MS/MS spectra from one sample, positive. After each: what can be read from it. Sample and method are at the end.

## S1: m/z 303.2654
(145.0995 40)(C11H13+ loss of C10H22O) (131.0841 53)(C10H11+ loss of C11H24O) (119.0845 37)(C9H11+ loss of C12H24O) (105.0688 48)(C8H9+ loss of C13H26O) (95.0848 61)(C7H11+) (93.0695 45)(C7H9+) (91.0538 49)(C7H7+) (81.0699 44)(C6H9+) (81.0335 100)(C5H5O+) (79.0544 35)(C6H7+)
Ion formula C21H35O+; adduct and structure open. Confidence 0.99. tR 518 s.

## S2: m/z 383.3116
(323.2909 58)(C21H39O2+ loss of C2H4O2) (287.2696 44) (147.1150 55)(C11H15+) (135.1154 95)(C10H15+) (133.0993 57)(C10H13+) (121.0997 100)(C9H13+) (109.1003 63)(C8H13+) (107.0851 52)(C8H11+) (95.0849 99)(C7H11+) (81.0695 49)(C6H9+)
Ion formula C23H43O4+; adduct and structure open. Likely class: Fatty Acyls. Confidence 1.00. tR 509 s.

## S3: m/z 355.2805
(296.2668 8) (295.2608 30)(C19H35O2+ loss of C2H4O2) (278.2554 12) (277.2484 52) (147.1180 6)(C11H15+) (114.0648 7) (113.0586 100)(C6H9O2+) (109.0613 6) (95.0827 7) (95.0483 43)(C6H7O+)
C21H39O4+; most likely C21H38O4 as [M+H]+. No structure assigned. Confidence 0.95. tR 527 s.
Chance of each structure for C21H38O4 [M+H]+: Persenone B, CCCCCCCCCCCCCC=CC(=O)CC(O)COC(C)=O 0.38 | [(2R,3R,4R)-2-methyl-5-oxo-4-tetradecyloxolan-3-yl] acetate, CCCCCCCCCCCCCCC1C(=O)OC(C)C1OC(C)=O 0.04 | 7-(2-hydroxytetradecyl)-2,6-dioxabicyclo[3.3.1]nonan-3-one, CCCCCCCCCCCCC(O)CC1CC2CC(CC(=O)O2)O1 0.03 | something else 0.55

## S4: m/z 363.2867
(303.2650 49)(C21H35O+ loss of C2H4O2) (285.2551 97)(C21H33+ loss of C2H6O3) (159.1150 59)(C12H15+) (145.0995 83)(C11H13+) (135.1148 52) (133.0998 67)(C10H13+) (131.0839 73)(C10H11+) (121.1001 100)(C9H13+) (119.0844 46)(C9H11+) (95.0853 55)(C7H11+)
Ion formula probably C23H39O3+. Confidence 0.69. tR 521 s.

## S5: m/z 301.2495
(131.0839 10)(C10H11+ loss of C11H22O) (107.0479 13)(C7H7O+ loss of C14H26) (95.0850 11)(C7H11+) (95.0485 100)(C6H7O+) (93.0693 12)(C7H9+) (91.0537 14)(C7H7+) (81.0697 14)(C6H9+) (81.0335 16)(C5H5O+) (79.0541 13)(C6H7+) (67.0547 13)(C5H7+)
Ion formula C21H33O+; adduct and structure open. Confidence 0.99. tR 504 s.
Chance of each structure: 2-[(1E,8Z,11Z)-heptadeca-1,8,11-trienyl]furan, CCCCCC=CCC=CCCCCCC=Cc1ccco1 as [M+H]+ 0.44 | 1,4-Epoxy-16-hydroxyheneicos-1,3,12,14-tetraene, CCCCCC(O)C=CC=CCCCCCCCc1ccco1 as [M+H-H2O]+ 0.09 | something else 0.47

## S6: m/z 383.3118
(149.1306 35)(C11H17+) (147.1151 47)(C11H15+) (135.1152 87)(C10H15+) (133.0995 53)(C10H13+) (121.0998 100)(C9H13+) (109.1002 61)(C8H13+) (107.0847 59)(C8H11+) (95.0850 93)(C7H11+) (93.0696 60)(C7H9+) (81.0698 54)(C6H9+)
Ion formula C23H43O4+; adduct and structure open. Likely class: Fatty Acyls. Confidence 1.00. tR 513 s.

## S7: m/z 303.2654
(145.0999 47)(C11H13+ loss of C10H22O) (131.0843 55)(C10H11+ loss of C11H24O) (119.0846 40)(C9H11+ loss of C12H24O) (105.0691 44)(C8H9+ loss of C13H26O) (95.0851 65)(C7H11+) (93.0694 50)(C7H9+) (91.0537 45)(C7H7+) (81.0698 43)(C6H9+) (81.0335 100)(C5H5O+) (79.0543 35)(C6H7+)
Ion formula C21H35O+; adduct and structure open. Confidence 0.99. tR 517 s.

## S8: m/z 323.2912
(133.0997 9)(C10H13+ loss of C11H26O2) (113.0590 100)(C6H9O2+) (109.0989 9) (109.0635 8)(C7H9O+) (107.0858 9)(C8H11+) (95.0850 18)(C7H11+) (95.0485 34)(C6H7O+) (93.0695 8)(C7H9+) (85.0278 8)(C4H5O2+) (81.0696 19)(C6H9+)
Ion formula C21H39O2+; adduct and structure open. Confidence 1.00. tR 530 s.

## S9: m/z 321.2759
(135.1148 37)(C10H15+ loss of C11H22O2) (133.0997 48)(C10H13+ loss of C11H24O2) (131.0839 36)(C10H11+ loss of C11H26O2) (121.0997 61)(C9H13+) (113.0583 45)(C6H9O2+) (109.1002 49)(C8H13+) (107.0848 46)(C8H11+) (95.0850 100)(C7H11+) (93.0693 38)(C7H9+) (81.0703 94)(C6H9+)
Ion formula C21H37O2+; adduct and structure open. Confidence 1.00. tR 522 s.
Chance of each structure for C21H38O3 [M+H-H2O]+: 1,2-dihydroxyhenicosa-12,15-dien-4-one, CCCCCC=CCC=CCCCCCCCC(=O)CC(O)CO 0.10 | something else 0.90

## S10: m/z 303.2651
(303.2634 8) (131.0849 13)(C10H11+ loss of C11H24O) (121.1008 9)(C9H13+ loss of C12H22O) (109.1009 10)(C8H13+ loss of C13H22O) (105.0689 10)(C8H9+ loss of C13H26O) (95.0865 15)(C7H11+) (95.0484 100)(C6H7O+) (93.0695 16)(C7H9+) (91.0541 9)(C7H7+) (79.0543 11)(C6H7+)
Ion formula C21H35O+; adduct and structure open. Confidence 0.99. tR 529 s.
Chance of each structure: 2-[(8Z,11Z)-heptadeca-8,11-dienyl]furan, CCCCCC=CCC=CCCCCCCCc1ccco1 as [M+H]+ 0.14 | CCCCCC(O)C=CCCCCCCCCCc1ccco1 as [M+H-H2O]+ (in silico) 0.03 | something else 0.83

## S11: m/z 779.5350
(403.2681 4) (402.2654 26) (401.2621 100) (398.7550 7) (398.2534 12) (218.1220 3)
Unassigned. tR 506 s.

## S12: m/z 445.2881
(445.2879 100)(C25H42NaO5+ precursor) (386.2741 3) (385.2677 16)(C23H38NaO3+ loss of C2H4O2) (155.0022 1) (145.1009 1)(C11H13+) (135.1157 1) (133.1015 2)(C10H13+) (125.0226 2) (107.0843 1) (93.0677 2)
C25H42NaO5+; most likely C25H42O5 as [M+Na]+. No structure assigned. Confidence 0.91. tR 530 s.

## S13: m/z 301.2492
(131.0839 12)(C10H11+ loss of C11H22O) (107.0480 16)(C7H7O+ loss of C14H26) (105.0694 11)(C8H9+ loss of C13H24O) (95.0849 11)(C7H11+) (95.0487 100)(C6H7O+) (91.0537 12)(C7H7+) (81.0700 12)(C6H9+) (81.0333 17)(C5H5O+) (79.0538 12)(C6H7+) (67.0549 12)(C5H7+)
Ion formula C21H33O+; adduct and structure open. Confidence 0.99. tR 503 s.
Chance of each structure: 2-[(1E,8Z,11Z)-heptadeca-1,8,11-trienyl]furan, CCCCCC=CCC=CCCCCCC=Cc1ccco1 as [M+H]+ 0.44 | 1,4-Epoxy-16-hydroxyheneicos-1,3,12,14-tetraene, CCCCCC(O)C=CC=CCCCCCCCc1ccco1 as [M+H-H2O]+ 0.09 | something else 0.47

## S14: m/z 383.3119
(149.1309 34)(C11H17+) (147.1151 39)(C11H15+) (135.1154 79)(C10H15+) (133.0995 40)(C10H13+) (121.0997 90)(C9H13+) (109.1002 60)(C8H13+) (107.0841 50)(C8H11+) (95.0850 100)(C7H11+) (93.0697 49)(C7H9+) (81.0699 44)(C6H9+)
Ion formula C23H43O4+; adduct and structure open. Confidence 1.00. tR 511 s.

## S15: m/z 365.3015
(147.1151 27)(C11H15+) (135.1155 57)(C10H15+) (133.0997 37)(C10H13+) (121.1000 77)(C9H13+) (109.1001 51)(C8H13+) (107.0845 47)(C8H11+) (95.0851 100)(C7H11+) (93.0696 58)(C7H9+) (81.0699 61)(C6H9+) (79.0544 32)(C6H7+)
Ion formula probably C23H41O3+. Another ion of the same compound would help confirm this. Confidence 0.81. tR 514 s.

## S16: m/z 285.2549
(285.2548 100)(C21H33+ precursor) (203.1795 26)(C15H23+ loss of C6H10) (187.1460 34)(C14H19+ loss of C7H14) (173.1310 48)(C13H17+ loss of C8H16) (159.1150 46)(C12H15+ loss of C9H18) (145.0994 80)(C11H13+ loss of C10H20) (133.1001 39)(C10H13+ loss of C11H20) (131.0844 76)(C10H11+ loss of C11H22) (119.0843 37)(C9H11+ loss of C12H22) (105.0686 27)(C8H9+ loss of C13H24)
Ion formula C21H33+; adduct and structure open. Confidence 1.00. tR 519 s.

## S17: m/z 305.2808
(305.2814 64)(C21H37O+ precursor) (147.1154 38)(C11H15+ loss of C10H22O) (135.1151 47)(C10H15+ loss of C11H22O) (133.1001 39)(C10H13+ loss of C11H24O) (121.1000 57)(C9H13+ loss of C12H24O) (109.1006 50)(C8H13+ loss of C13H24O) (107.0842 43)(C8H11+ loss of C13H26O) (95.0851 100)(C7H11+) (93.0694 45)(C7H9+) (81.0695 68)(C6H9+)
Ion formula C21H37O+; adduct and structure open. Confidence 1.00. tR 514 s.

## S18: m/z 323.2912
(323.2908 100)(C21H39O2+ precursor) (305.2806 19)(C21H37O+ loss of H2O) (135.1147 21) (133.1002 18)(C10H13+ loss of C11H26O2) (121.0998 23)(C9H13+) (109.1008 23)(C8H13+) (107.0850 18)(C8H11+) (95.0849 39)(C7H11+) (93.0696 18)(C7H9+) (81.0698 20)(C6H9+)
Ion formula C21H39O2+; adduct and structure open. Confidence 1.00. tR 511 s.

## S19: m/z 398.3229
(377.2310 18) (322.2791 22) (321.2758 100)(C21H37O2+ loss of C2H7NO2) (303.2649 29)(C21H35O+ loss of C2H9NO3) (135.1146 14) (121.1001 16)(C9H13+) (119.0841 18)(C9H11+) (113.0587 13)(C6H9O2+) (109.1003 15)(C8H13+) (95.0851 20)(C7H11+)
C23H44NO4+; most likely C23H40O4 as [M+NH4]+. No structure assigned. Confidence 0.94. tR 521 s.

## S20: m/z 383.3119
(147.1154 40)(C11H15+) (135.1152 73)(C10H15+) (133.0998 54)(C10H13+) (121.1000 100)(C9H13+) (119.0844 33)(C9H11+) (109.1002 56)(C8H13+) (107.0846 57)(C8H11+) (95.0850 97)(C7H11+) (93.0694 55)(C7H9+) (81.0698 54)(C6H9+)
Ion formula C23H43O4+; adduct and structure open. Confidence 1.00. tR 514 s.

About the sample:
Source given for the study: food metagenome
MS platform: maXis
Method: dilution 1x
Material: avocado
Project: GFOP - subsets - Qemistree
Accession: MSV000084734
